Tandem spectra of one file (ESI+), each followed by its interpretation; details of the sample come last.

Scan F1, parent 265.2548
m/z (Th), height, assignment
83.085, 5.64, C6H11+
93.070, 9.14, C7H9+
97.065, 9.92, C6H9O+
97.101, 18.48, C7H13+
109.102, 8.75, C8H13+
121.102, 8.75, C9H13+
135.118, 9.73, C10H15+
143.083, 6.23, 
247.244, 13.23, C18H31+ (loss of H2O)
265.255, 100.00, C18H33O+ (precursor)
Assignment: Composition C18H33O+; not identified further. Class: Fatty Acyls. tR 631 s.

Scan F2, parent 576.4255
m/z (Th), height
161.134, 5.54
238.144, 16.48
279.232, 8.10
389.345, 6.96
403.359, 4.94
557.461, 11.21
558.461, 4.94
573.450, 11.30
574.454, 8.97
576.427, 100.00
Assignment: No confident match or formula. tR 696 s.

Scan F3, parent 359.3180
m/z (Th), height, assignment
83.086, 8.45, C6H11+
85.101, 11.62, C6H13+
95.086, 9.49, C7H11+
97.101, 11.05, C7H13+
249.261, 7.19, C18H33+
267.271, 86.96, C18H35O+ (loss of C3H8O3)
268.273, 19.20, 
285.281, 8.01, C18H37O2+ (loss of C3H6O2)
341.307, 100.00, C21H41O3+ (loss of H2O)
342.311, 23.43, 
Assignment: Composition C21H43O4+; not identified further. Class: Glycerolipids. tR 638 s.

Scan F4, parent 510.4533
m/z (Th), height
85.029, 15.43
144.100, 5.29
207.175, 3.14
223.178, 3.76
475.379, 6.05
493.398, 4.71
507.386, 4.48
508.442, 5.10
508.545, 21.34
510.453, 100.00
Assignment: Not annotated. tR 657 s.

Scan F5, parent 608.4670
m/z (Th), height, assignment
104.107, 13.21, C5H14NO+
125.000, 4.40, C2H6O4P+
184.076, 78.37, 
185.080, 6.21, 
425.400, 19.20, C27H53O3+
590.456, 4.84, C32H65NO6P+ (loss of H2O)
592.396, 4.08, 
605.441, 4.40, 
606.472, 5.09, 
608.467, 100.00, C32H67NO7P+ (precursor)
Assignment: [M+H]+ of LPC 24:0, C32H66NO7P (rule-based lipid annotation). Branching and the place of the chain on the backbone are not determined. tR 687 s.

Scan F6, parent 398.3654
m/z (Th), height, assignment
81.070, 7.19, C6H9+
86.096, 53.66, C5H12N+
132.103, 100.00, C6H14NO2+
352.361, 6.34, C23H46NO+ (loss of CH2O2)
353.360, 6.08, 
354.319, 4.28, 
396.343, 4.88, 
398.366, 53.52, C24H48NO3+ (precursor)
Assignment: C24H48NO3+; most likely C24H47NO3 as [M+H]+. No structure assigned. Class: Carboxylic acids and derivatives. tR 666 s.
Possible structures for C24H47NO3 [M+H]+ (probability): 4-methyl-2-(octadecanoylamino)pentanoic acid, CCCCCCCCCCCCCCCCCC(=O)NC(CC(C)C)C(=O)O (0.35); 3-methyl-2-(octadecanoylamino)pentanoic acid, CCCCCCCCCCCCCCCCCC(=O)NC(C(=O)O)C(C)CC (0.05); something else (0.60)

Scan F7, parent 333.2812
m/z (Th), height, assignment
81.069, 10.92, C6H9+
95.083, 12.63, 
119.086, 10.71, C9H11+
135.117, 28.69, C10H15+
185.135, 11.99, 
189.166, 13.49, C14H21+
219.213, 8.78, C16H27+
235.172, 10.49, C15H23O2+ (loss of C7H14)
265.219, 11.13, C17H29O2+ (loss of C5H8)
333.283, 100.00, C22H37O2+ (precursor)
Assignment: Composition C22H37O2+; not identified further. tR 633 s.

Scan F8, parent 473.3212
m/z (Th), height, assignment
249.070, 38.09, 
250.074, 6.61, 
305.132, 59.13, C17H22O3P+
306.138, 6.61, 
361.196, 100.00, C21H30O3P+
362.200, 21.67, 
417.256, 47.68, C25H38O3P+ (loss of C4H8)
418.259, 11.43, 
471.357, 9.17, 
473.320, 98.49, C29H46O3P+ (precursor)
Assignment: C29H46O3P+; most likely C29H45O3P as [M+H]+. No structure assigned. Class: Benzene and substituted derivatives. tR 697 s.
Possible structures for C29H45O3P [M+H]+ (probability): CC(C)(C)c1ccc(OP(C)(=O)Oc2ccc(C(C)(C)C)cc2C(C)(C)C)c(C(C)(C)C)c1 (0.25); bis(2,4-ditert-butylphenyl) methyl phosphite, COP(Oc1ccc(C(C)(C)C)cc1C(C)(C)C)Oc1ccc(C(C)(C)C)cc1C(C)(C)C (0.14); Cc1cc(C(C)(C)C)c(OP(O)Oc2ccc(C(C)(C)C)cc2C(C)(C)C)c(C(C)(C)C)c1 (0.11); something else (0.50)

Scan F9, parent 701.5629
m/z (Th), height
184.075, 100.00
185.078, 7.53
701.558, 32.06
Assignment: Fragments are those of a sphingomyelin. Mass fits SM 34:2;O2, C39H77N2O6P, as [M+H]+. tR 697 s.

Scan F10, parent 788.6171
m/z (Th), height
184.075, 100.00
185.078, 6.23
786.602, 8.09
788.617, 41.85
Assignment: phosphatidylcholine; PC 36:1; C44H86NO8P; [M+H]+. Only the total of carbons and double bonds is known. tR 658 s.

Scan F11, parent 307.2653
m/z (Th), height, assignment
81.069, 17.21, C6H9+
95.085, 6.05, C7H11+
109.101, 14.93, C8H13+
123.116, 18.93, C9H15+
137.133, 9.58, C10H17+
151.150, 6.14, C11H19+
243.212, 11.86, C18H27+ (loss of C2H8O2)
251.202, 5.35, C16H27O2+ (loss of C4H8)
261.223, 13.11, C18H29O+ (loss of C2H6O)
307.265, 100.00, C20H35O2+ (precursor)
Assignment: C20H34O2, [M+H]+: FA 18:3 ethyl ester or an isomer (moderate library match). (fatty acid ester). tR 667 s.

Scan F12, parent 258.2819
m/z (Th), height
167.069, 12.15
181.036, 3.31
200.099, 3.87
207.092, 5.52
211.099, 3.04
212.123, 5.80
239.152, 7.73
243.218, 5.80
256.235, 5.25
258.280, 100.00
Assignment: Unknown. tR 669 s.

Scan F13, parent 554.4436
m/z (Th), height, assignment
86.097, 23.82, C5H12N+
170.155, 33.57, C10H20NO+
198.150, 61.91, C11H20NO2+
272.188, 22.75, C14H26NO4+
273.196, 13.98, 
339.293, 79.05, C21H39O3+
340.300, 22.28, 
536.431, 100.00, C32H58NO5+ (loss of H2O)
537.437, 31.25, 
554.450, 11.77, C32H60NO6+ (precursor)
Assignment: Level 4: C32H59NO6 | [M+H]+. tR 695 s.

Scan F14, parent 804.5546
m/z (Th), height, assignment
146.984, 10.66, 
184.075, 100.00, 
447.307, 5.05, 
621.487, 10.93, 
622.488, 7.70, 
745.475, 11.24, C41H71NaO8P+ (loss of C3H9N)
804.551, 29.64, C44H80NNaO8P+ (precursor)
Assignment: Composition C44H80NNaO8P+; not identified further. Class: Glycerophospholipids. tR 655 s.

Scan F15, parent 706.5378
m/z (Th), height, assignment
125.001, 4.97, C2H6O4P+
184.076, 100.00, 
185.079, 7.31, 
381.301, 7.51, C23H41O4+
706.539, 26.64, C38H77NO8P+ (precursor)
Assignment: Lipid: PC 30:0 (C38H76NO8P, [M+H]+). tR 639 s.

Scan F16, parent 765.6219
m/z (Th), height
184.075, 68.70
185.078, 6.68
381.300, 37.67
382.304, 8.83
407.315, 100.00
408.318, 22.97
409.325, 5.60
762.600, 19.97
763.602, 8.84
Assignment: Not annotated. tR 645 s.

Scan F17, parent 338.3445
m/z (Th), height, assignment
83.084, 5.74, C6H11+
97.102, 3.86, C7H13+
109.102, 4.33, C8H13+
149.133, 4.15, C11H17+
254.287, 5.02, C17H36N+ (loss of C5H8O)
303.309, 4.40, C22H39+ (loss of H2O + NH3)
321.315, 11.73, C22H41O+ (loss of NH3)
322.317, 3.03, 
336.317, 3.93, 
338.343, 100.00, C22H44NO+ (precursor)
Assignment: Composition C22H44NO+; not identified further. May be an in-source fragment. tR 692 s.

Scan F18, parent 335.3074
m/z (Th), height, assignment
123.093, 20.85, C7H11N2+
135.117, 7.58, C10H15+
147.093, 17.07, C9H11N2+
149.113, 10.66, 
151.095, 7.58, 
315.278, 17.77, 
317.297, 100.00, C21H37N2+ (loss of H2O)
318.303, 29.61, 
333.333, 8.06, 
335.311, 77.25, C21H39N2O+ (precursor)
Assignment: Ion formula probably C21H39N2O+. tR 670 s.
Possible structures for C21H38N2O [M+H]+ (probability): 1-(1H-imidazol-2-yl)-2-tetradecylcyclobutan-1-ol, CCCCCCCCCCCCCCC1CCC1(O)c1ncc[nH]1 (0.20); 1-(1H-imidazol-5-yl)-2-tetradecylcyclobutan-1-ol, CCCCCCCCCCCCCCC1CCC1(O)c1cnc[nH]1 (0.09); something else (0.71)

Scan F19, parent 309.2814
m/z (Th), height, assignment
81.067, 41.31, 
83.085, 54.88, C6H11+
97.101, 28.27, C7H13+
111.118, 30.98, C8H15+
121.103, 33.69, C9H13+
147.122, 33.42, 
245.230, 97.56, C18H29+ (loss of C2H8O2)
263.238, 100.00, C18H31O+ (loss of C2H6O)
264.246, 30.98, 
309.283, 61.96, C20H37O2+ (precursor)
Assignment: Composition C20H37O2+; not identified further. Class: Fatty Acyls. May be an in-source fragment. tR 699 s.

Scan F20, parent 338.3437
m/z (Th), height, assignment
83.086, 5.22, C6H11+
97.101, 3.53, C7H13+
121.102, 4.47, C9H13+
123.117, 3.11, C9H15+
149.132, 4.28, C11H17+
282.283, 2.95, C18H36NO+ (loss of C4H8)
298.313, 5.25, C19H40NO+ (loss of C3H4)
321.316, 10.36, C22H41O+ (loss of NH3)
322.324, 3.76, 
338.343, 100.00, C22H44NO+ (precursor)
Assignment: Composition C22H44NO+; not identified further. May be an in-source fragment. tR 691 s.

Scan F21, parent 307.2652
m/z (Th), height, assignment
83.086, 21.52, C6H11+
95.086, 43.26, C7H11+
97.102, 14.14, C7H13+
99.115, 13.92, 
109.103, 43.70, C8H13+
123.117, 17.82, C9H15+
137.135, 19.35, C10H17+
243.215, 27.61, C18H27+ (loss of C2H8O2)
291.305, 16.09, 
307.266, 100.00, C20H35O2+ (precursor)
Assignment: Composition C20H35O2+; not identified further. Class: Fatty Acyls. tR 674 s.

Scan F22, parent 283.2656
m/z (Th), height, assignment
111.080, 9.56, C7H11O+
121.101, 22.07, C9H13+
123.117, 9.63, C9H15+
135.119, 18.37, C10H15+
149.135, 17.77, 
219.213, 63.87, C16H27+ (loss of C2H8O2)
220.216, 8.81, 
237.223, 60.01, C16H29O+ (loss of C2H6O)
238.231, 18.81, 
283.265, 100.00, C18H35O2+ (precursor)
Assignment: Composition C18H35O2+; not identified further. Class: Fatty Acyls. May be an in-source fragment. tR 688 s.

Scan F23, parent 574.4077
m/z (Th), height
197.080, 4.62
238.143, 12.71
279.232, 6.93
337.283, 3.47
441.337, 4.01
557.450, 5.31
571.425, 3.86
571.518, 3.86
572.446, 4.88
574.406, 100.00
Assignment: Unknown. tR 662 s.

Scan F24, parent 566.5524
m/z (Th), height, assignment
252.273, 13.29, C17H34N+
264.270, 100.00, C18H34N+
265.273, 20.50, 
282.280, 10.39, C18H36NO+
283.263, 10.47, C18H35O2+
530.531, 5.68, C36H68NO+ (loss of 2 H2O)
548.538, 49.24, C36H70NO2+ (loss of H2O)
549.544, 16.11, 
563.415, 4.95, 
566.544, 5.76, 
Assignment: [M+H]+ of Cer 18:1;O2/18:0, C36H71NO3 (rule-based lipid annotation). tR 691 s.

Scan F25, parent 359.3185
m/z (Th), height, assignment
83.086, 15.78, C6H11+
85.101, 16.49, C6H13+
95.085, 22.51, C7H11+
97.102, 14.50, C7H13+
109.103, 17.30, C8H13+
267.271, 99.07, C18H35O+ (loss of C3H8O3)
268.274, 20.32, 
285.282, 16.94, C18H37O2+ (loss of C3H6O2)
341.307, 100.00, C21H41O3+ (loss of H2O)
342.311, 22.79, 
Assignment: [M+H]+ of C21H42O4. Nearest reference: MG 18:0; the fit is partial. Class: monoacylglycerol. tR 637 s.

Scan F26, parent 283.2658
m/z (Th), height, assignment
83.086, 23.36, C6H11+
97.103, 19.20, C7H13+
107.087, 23.01, C8H11+
109.103, 19.02, C8H13+
135.118, 25.90, C10H15+
149.134, 18.66, C11H17+
163.152, 20.47, 
219.213, 67.77, C16H27+ (loss of C2H8O2)
237.224, 88.23, C16H29O+ (loss of C2H6O)
283.267, 100.00, C18H35O2+ (precursor)
Assignment: Composition C18H35O2+; not identified further. Class: Fatty Acyls. May be an in-source fragment. tR 687 s.

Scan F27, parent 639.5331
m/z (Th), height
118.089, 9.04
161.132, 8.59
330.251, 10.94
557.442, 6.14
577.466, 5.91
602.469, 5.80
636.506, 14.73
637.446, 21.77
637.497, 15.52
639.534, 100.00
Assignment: Unassigned. tR 655 s.

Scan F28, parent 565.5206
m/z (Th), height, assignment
199.171, 6.68, C12H23O2+
213.188, 7.06, C13H25O2+
247.245, 16.38, C18H31+
265.255, 100.00, C18H33O+
266.258, 18.81, 
283.266, 93.80, C18H35O2+
284.270, 17.81, 
529.500, 15.26, C36H65O2+ (loss of 2 H2O)
530.502, 5.78, 
547.511, 20.41, C36H67O3+ (loss of H2O)
Assignment: Composition C36H69O4+; not identified further. Class: Fatty Acyls. tR 630 s.

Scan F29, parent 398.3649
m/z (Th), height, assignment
86.097, 42.21, C5H12N+
109.105, 5.54, 
132.103, 100.00, C6H14NO2+
133.105, 8.82, 
352.357, 7.65, 
380.354, 6.20, 
396.286, 4.30, 
396.345, 5.47, 
398.364, 51.46, C24H48NO3+ (precursor)
Assignment: [M+H]+ of C24H47NO3; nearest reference C(CCCCCCC)CCCCCCCCCC(=O)NC(CC(C)C)C(=O)O, or a close isomer. Chain isomers are possible. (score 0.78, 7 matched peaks). tR 669 s.

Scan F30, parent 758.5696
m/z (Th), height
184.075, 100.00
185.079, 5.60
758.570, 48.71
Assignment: PC 34:2, C42H80NO8P, [M+H]+; phosphatidylcholine by its class-specific fragments. tR 656 s.

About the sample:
Organism or sample type: Mus musculus
Instrument: maXis
Preparation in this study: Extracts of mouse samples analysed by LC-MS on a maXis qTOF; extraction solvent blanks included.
Model: MUP-uPA
Genotype: Cd8a knockout
Dataset: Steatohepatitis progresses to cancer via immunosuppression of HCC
Keywords: HCC, NAFLD, NASH
